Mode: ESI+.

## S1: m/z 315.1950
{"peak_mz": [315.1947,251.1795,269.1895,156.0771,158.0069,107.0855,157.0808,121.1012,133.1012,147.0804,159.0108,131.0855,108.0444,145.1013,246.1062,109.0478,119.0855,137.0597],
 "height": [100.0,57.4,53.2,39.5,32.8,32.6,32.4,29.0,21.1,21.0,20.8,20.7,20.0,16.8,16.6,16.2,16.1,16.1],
 "annotation": ["C20H27O3+ precursor","C19H23+ (loss of CH2O2 + H2O)","C19H25O+ (loss of CH2O2)","","","C8H11+","","C9H13+","C10H13+","C10H11O+","","C10H11+","","C11H13+","","","C9H11+",""]}
Ion formula C20H27O3+; adduct and structure open. (p = 1.00). Retention 3.1 min.

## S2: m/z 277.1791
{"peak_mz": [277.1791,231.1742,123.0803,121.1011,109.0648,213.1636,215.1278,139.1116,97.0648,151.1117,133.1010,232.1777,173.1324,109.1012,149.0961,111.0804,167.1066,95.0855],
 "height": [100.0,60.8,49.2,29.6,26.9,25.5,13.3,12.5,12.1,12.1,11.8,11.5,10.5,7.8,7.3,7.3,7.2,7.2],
 "annotation": ["C17H25O3+ precursor","C16H23O+ (loss of CH2O2)","C8H11O+","C9H13+","C7H9O+","C16H21+ (loss of CH2O2 + H2O)","","C9H15O+","C6H9O+","C10H15O+","C10H13+","","C13H17+","C8H13+","C10H13O+","C7H11O+","C10H15O2+","C7H11+"]}
Ion formula C17H25O3+; adduct and structure open. (p = 1.00). Retention 3.3 min.

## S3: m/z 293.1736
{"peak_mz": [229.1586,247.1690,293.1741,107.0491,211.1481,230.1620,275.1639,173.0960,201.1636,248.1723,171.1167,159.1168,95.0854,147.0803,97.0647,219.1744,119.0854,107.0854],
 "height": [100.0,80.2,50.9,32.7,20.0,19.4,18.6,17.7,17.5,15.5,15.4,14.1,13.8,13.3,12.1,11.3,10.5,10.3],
 "annotation": ["C16H21O+ (loss of CH2O2 + H2O)","C16H23O2+ (loss of CH2O2)","C17H25O4+ precursor","C7H7O+","C16H19+ (loss of CH6O4)","","C17H23O3+ (loss of H2O)","C12H13O+","C15H21+ (loss of C2H4O4)","","C13H15+","C12H15+","C7H11+","C10H11O+","C6H9O+","C15H23O+ (loss of C2H2O3)","C9H11+","C8H11+"]}
C17H25O4+; most likely C17H24O4 as [M+H]+. No structure assigned. (p = 0.95). Retention 3.3 min.
Ranked candidates for C17H24O4 [M+H]+: Aquilarabietic acid K, CC1(C(=O)O)CCCC2(C)C3CCC(=O)CC3C(=O)CC12 (40%); CC1(C(=O)O)CCCC2(C)C1CCC13OC1C(=O)CCC23 (6%); CC1(C(=O)O)CCCC2(C)C1CCC1=CC(=O)CCC12O (5%); other (49%)

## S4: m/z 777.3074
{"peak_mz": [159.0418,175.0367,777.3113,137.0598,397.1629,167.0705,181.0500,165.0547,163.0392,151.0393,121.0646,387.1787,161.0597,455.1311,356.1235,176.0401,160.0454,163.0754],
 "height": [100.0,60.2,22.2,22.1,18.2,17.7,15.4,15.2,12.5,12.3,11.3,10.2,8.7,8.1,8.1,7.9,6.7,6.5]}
No confident match or formula. Retention 3.0 min.

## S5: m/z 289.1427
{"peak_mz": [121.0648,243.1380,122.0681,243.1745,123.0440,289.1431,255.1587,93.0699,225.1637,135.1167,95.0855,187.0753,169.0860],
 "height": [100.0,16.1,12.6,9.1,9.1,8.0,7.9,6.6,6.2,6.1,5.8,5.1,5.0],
 "annotation": ["","C16H19O2+ (loss of CH2O2)","","","C7H7O2+","C17H21O4+ precursor","","C7H9+","","C10H15+","C7H11+","C12H11O2+","C9H13O3+"]}
Ion formula C17H21O4+; adduct and structure open. (p = 0.99). Retention 3.4 min.

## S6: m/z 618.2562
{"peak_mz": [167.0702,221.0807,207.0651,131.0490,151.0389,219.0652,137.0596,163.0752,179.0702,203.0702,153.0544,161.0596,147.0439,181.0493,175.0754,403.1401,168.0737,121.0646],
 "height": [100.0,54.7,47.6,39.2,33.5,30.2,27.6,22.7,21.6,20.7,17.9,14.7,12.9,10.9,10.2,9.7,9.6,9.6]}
Unassigned. Retention 3.3 min.

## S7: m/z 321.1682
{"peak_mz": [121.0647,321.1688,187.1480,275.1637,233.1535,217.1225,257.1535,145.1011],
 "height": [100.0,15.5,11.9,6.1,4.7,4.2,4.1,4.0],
 "annotation": ["","C18H25O5+ precursor","C14H19+","C17H23O3+ (loss of CH2O2)","C15H21O2+ (loss of C3H4O3)","C14H17O2+","C17H21O2+ (loss of CH2O2 + H2O)","C11H13+"]}
C18H25O5+; most likely C18H24O5 as [M+H]+. No structure assigned. (p = 0.82). Retention 3.5 min.

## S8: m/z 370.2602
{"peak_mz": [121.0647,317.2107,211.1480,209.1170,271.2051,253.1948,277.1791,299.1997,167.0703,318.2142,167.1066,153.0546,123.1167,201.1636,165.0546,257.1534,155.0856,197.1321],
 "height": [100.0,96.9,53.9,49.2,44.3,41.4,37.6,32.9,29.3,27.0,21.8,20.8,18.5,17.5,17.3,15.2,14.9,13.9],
 "annotation": ["","C20H29O3+ (loss of 2 H2O + NH3)","","C12H17O3+","C19H27O+ (loss of CH9NO4)","C19H25+","C17H25O3+ (loss of C3H11NO2)","C20H27O2+ (loss of H9NO3)","C9H11O3+","","C10H15O2+","C8H9O3+","C9H15+","C15H21+","C9H9O3+","C17H21O2+","C12H11+","C15H17+"]}
C20H36NO5+; most likely C20H32O5 as [M+NH4]+. No structure assigned. (p = 0.95). Retention 3.3 min.

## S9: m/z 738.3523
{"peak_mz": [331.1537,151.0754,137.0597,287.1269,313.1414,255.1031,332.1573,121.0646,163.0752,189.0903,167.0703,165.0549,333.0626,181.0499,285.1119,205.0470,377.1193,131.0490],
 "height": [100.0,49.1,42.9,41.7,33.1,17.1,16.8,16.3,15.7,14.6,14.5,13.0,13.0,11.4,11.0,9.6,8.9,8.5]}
Unassigned. Retention 3.1 min.

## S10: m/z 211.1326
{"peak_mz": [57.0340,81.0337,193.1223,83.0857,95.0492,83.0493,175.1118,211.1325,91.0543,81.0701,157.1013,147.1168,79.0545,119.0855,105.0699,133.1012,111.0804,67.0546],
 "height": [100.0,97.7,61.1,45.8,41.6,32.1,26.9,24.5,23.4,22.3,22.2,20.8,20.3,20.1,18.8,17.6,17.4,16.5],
 "annotation": ["C3H5O+","C5H5O+","C12H17O2+ (loss of H2O)","C6H11+","C6H7O+","C5H7O+","C12H15O+ (loss of 2 H2O)","C12H19O3+ precursor","C7H7+","C6H9+","C12H13+ (loss of 3 H2O)","C11H15+ (loss of CH2O2 + H2O)","C6H7+","C9H11+ (loss of C3H8O3)","C8H9+","C10H13+ (loss of C2H6O3)","C7H11O+","C5H7+"]}
Ion formula C12H19O3+; adduct and structure open. (p = 1.00). Retention 3.0 min.

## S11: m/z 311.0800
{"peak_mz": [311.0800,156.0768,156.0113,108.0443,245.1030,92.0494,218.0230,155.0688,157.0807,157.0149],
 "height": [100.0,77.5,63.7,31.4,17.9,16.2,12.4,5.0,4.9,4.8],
 "annotation": ["C12H15N4O4S+ precursor","C6H10N3O2+","C6H6NO2S+","C6H6NO+","C12H13N4O2+ (loss of H2O2S)","C6H6N+","C6H8N3O4S+ (loss of C6H7N)","","",""]}
Neutral formula C12H14N4O4S ([M+H]+); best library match Sulfadimethoxine, SMILES COc1cc(NS(=O)(=O)c2ccc(N)cc2)nc(OC)n1. Could also be Sulfadoxine (COc1ncnc(NS(=O)(=O)c2ccc(N)cc2)c1OC). Retention 3.1 min.

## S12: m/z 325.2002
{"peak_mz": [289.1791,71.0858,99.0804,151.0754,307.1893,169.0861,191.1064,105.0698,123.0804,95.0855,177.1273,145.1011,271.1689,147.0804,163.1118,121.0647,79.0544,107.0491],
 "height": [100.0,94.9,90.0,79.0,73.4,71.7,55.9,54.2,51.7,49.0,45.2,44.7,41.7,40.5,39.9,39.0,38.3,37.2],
 "annotation": ["C18H25O3+ (loss of 2 H2O)","C5H11+","C6H11O+","C9H11O2+","C18H27O4+ (loss of H2O)","C9H13O3+","C12H15O2+","C8H9+","C8H11O+","C7H11+","C12H17O+","C11H13+","C18H23O2+ (loss of 3 H2O)","C10H11O+","C11H15O+","","C6H7+","C7H7O+"]}
Ion formula C18H29O5+; adduct and structure open. (p = 1.00). Retention 3.4 min.

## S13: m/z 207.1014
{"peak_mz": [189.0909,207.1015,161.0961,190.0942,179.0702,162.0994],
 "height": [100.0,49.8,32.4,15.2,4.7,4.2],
 "annotation": ["C12H13O2+ (loss of H2O)","C12H15O3+ precursor","C11H13O+ (loss of CH2O2)","","C10H11O3+ (loss of C2H4)",""]}
C12H15O3+; most likely C12H14O3 as [M+H]+. No structure assigned. (p = 0.95). Retention 3.3 min.
Ranked candidates for C12H14O3 [M+H]+: Cc1cc(C)c2c(c1O)C(=O)OC(C)C2 (15%); 8-methoxy-3,5-dimethyl-3,4-dihydroisochromen-1-one, COc1ccc(C)c2c1C(=O)OC(C)C2 (4%); other (81%)

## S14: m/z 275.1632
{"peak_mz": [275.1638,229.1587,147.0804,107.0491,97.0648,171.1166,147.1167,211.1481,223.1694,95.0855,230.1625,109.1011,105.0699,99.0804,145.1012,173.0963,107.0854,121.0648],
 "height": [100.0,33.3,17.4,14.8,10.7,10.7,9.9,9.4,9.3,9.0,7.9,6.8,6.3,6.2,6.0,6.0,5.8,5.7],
 "annotation": ["C17H23O3+ precursor","C16H21O+ (loss of CH2O2)","C10H11O+","C7H7O+","C6H9O+","C13H15+","C11H15+","C16H19+ (loss of CH2O2 + H2O)","","C7H11+","","C8H13+","C8H9+","C6H11O+","C11H13+","C12H13O+","C8H11+",""]}
Ion formula C17H23O3+; adduct and structure open. (p = 1.00). Retention 3.4 min.
Ranked candidates: Podocarpic acid, CC1(C(=O)O)CCCC2(C)c3cc(O)ccc3CCC12 as [M+H]+ (44%); CC12CCC(=O)C=C1CCC1C2=CCCC1(C)C(=O)O as [M+H]+ (8%); 13-Hydroxy-8,11,13-podocarpatrien-18-oic acid, CC1(C(=O)O)CCCC2(C)c3ccc(O)cc3CCC12 as [M+H]+ (7%); CC12CCCC3(OC1=O)C2CC=C1CC(=O)CCC13C as [M+H]+ (6%); CC1(C(=O)O)CCCC2(C)C3CCC(=O)C=C3C(O)CC12 as [M+H-H2O]+ (3%); other (32%)

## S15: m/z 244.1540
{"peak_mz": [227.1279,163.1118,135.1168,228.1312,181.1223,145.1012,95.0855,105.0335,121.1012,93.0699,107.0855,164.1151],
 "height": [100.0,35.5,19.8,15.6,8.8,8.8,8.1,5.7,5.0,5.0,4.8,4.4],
 "annotation": ["C12H19O4+ (loss of NH3)","C11H15O+ (loss of CH7NO3)","C10H15+","","C11H17O2+ (loss of CH5NO2)","C11H13+ (loss of CH9NO4)","C7H11+","C7H5O+","C9H13+","C7H9+","C8H11+",""]}
Ion formula C12H22NO4+; adduct and structure open. (p = 1.00). Retention 3.4 min.

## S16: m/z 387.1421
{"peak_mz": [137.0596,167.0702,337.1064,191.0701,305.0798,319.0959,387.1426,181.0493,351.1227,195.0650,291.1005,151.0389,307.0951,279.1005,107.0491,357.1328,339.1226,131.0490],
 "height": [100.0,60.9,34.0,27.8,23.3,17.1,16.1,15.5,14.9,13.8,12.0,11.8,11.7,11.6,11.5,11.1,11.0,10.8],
 "annotation": ["","C9H11O3+","C20H17O5+ (loss of CH6O2)","C11H11O3+","C19H13O4+ (loss of C2H10O3)","C20H15O4+ (loss of CH8O3)","C21H23O7+ precursor","C9H9O4+","C21H19O5+ (loss of 2 H2O)","C10H11O4+","C19H15O3+ (loss of C2H8O4)","C8H7O3+","C19H15O4+ (loss of C2H8O3)","C18H15O3+","C7H7O+","C20H21O6+ (loss of CH2O)","C20H19O5+ (loss of CH4O2)","C9H7O+"]}
Ion formula C21H23O7+; adduct and structure open. (p = 1.00). Retention 3.5 min.

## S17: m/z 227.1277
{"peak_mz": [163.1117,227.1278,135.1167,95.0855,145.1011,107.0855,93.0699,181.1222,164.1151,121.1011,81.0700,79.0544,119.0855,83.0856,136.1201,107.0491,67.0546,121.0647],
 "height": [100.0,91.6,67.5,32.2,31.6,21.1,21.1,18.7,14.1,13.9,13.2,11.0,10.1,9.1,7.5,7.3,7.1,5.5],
 "annotation": ["C11H15O+ (loss of CH2O2 + H2O)","C12H19O4+ precursor","C10H15+ (loss of C2H4O4)","C7H11+","C11H13+ (loss of CH6O4)","C8H11+","C7H9+","C11H17O2+ (loss of CH2O2)","","C9H13+","C6H9+","C6H7+","C9H11+","C6H11+","","C7H7O+","C5H7+",""]}
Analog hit: Dodecanedioic acid | O=C(O)CCCCCCCCCCC(=O)O | [M+H]+ | delta -4.0313 | -H4. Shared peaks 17, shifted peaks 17. That gives C12H18O4 ([M+H]+). Treat the relationship as a lead only. May be an in-source fragment of S15. Retention 3.4 min.

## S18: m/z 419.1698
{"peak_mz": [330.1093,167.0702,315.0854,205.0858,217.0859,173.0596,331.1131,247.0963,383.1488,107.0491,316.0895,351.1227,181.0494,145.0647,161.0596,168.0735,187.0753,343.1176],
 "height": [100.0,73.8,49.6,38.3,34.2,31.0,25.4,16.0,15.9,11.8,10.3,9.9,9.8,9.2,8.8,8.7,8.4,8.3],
 "annotation": ["C18H18O6+•","C9H11O3+","C17H15O6+","C12H13O3+","C13H13O3+","C11H9O2+","","C14H15O4+","","C7H7O+","","C21H19O5+ (loss of CH8O3)","C9H9O4+","C10H9O+","","","C12H11O2+","C19H19O6+ (loss of C3H8O2)"]}
C22H26O8, [M+H]+: syringaresinol or an isomer (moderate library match). c1(OC)cc(C2OCC3C(c4cc(OC)c(O)c(OC)c4)OCC23)cc(OC)c1O. Retention 3.3 min.

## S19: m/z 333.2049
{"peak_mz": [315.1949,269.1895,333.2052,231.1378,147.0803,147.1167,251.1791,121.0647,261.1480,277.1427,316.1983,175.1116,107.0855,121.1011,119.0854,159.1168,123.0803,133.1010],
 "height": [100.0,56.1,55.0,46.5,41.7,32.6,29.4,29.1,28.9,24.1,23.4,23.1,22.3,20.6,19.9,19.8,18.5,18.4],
 "annotation": ["C20H27O3+ (loss of H2O)","C19H25O+ (loss of CH2O2 + H2O)","C20H29O4+ precursor","C15H19O2+","C10H11O+","C11H15+","C19H23+ (loss of CH6O4)","","C16H21O3+ (loss of C4H8O)","C16H21O4+ (loss of C4H8)","","C12H15O+","C8H11+","C9H13+","C9H11+","C12H15+","C8H11O+","C10H13+"]}
Ion formula C20H29O4+; adduct and structure open. (p = 0.99). Retention 3.2 min.

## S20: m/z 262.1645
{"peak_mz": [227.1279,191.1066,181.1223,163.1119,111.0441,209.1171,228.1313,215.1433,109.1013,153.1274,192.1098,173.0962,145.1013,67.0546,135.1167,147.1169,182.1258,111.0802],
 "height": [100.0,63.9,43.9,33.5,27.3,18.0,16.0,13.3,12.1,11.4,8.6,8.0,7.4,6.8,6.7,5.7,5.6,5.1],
 "annotation": ["C12H19O4+ (loss of H2O + NH3)","C12H15O2+ (loss of H9NO3)","C11H17O2+ (loss of CH7NO3)","C11H15O+ (loss of CH9NO4)","C6H7O2+","C12H17O3+ (loss of 2 H2O + NH3)","","","C8H13+","C10H17O+","","C12H13O+ (loss of H11NO4)","C11H13+","C5H7+","C10H15+","C11H15+","","C7H11O+"]}
C12H24NO5+; most likely C12H20O5 as [M+NH4]+. No structure assigned. (p = 0.99). Retention 3.0 min.
Ranked candidates for C12H20O5 [M+NH4]+: 4-Oxododecanedioic acid, O=C(O)CCCCCCCC(=O)CCC(=O)O (30%); 6-Oxododecanedioic acid, O=C(O)CCCCCC(=O)CCCCC(=O)O (4%); other (66%)

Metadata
Source: Mus musculus
MS platform: Q Exactive
Study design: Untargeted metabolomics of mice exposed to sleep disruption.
Preparation in this study: C18 reversed-phase UHPLC with Thermo Q Exactive, positive polarity LC-MS/MS.
Treatment: sleep disruption (group not specified)
Strain: C57BL/6N
Method: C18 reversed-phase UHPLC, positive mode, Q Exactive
Data set: ONR MouseStudy
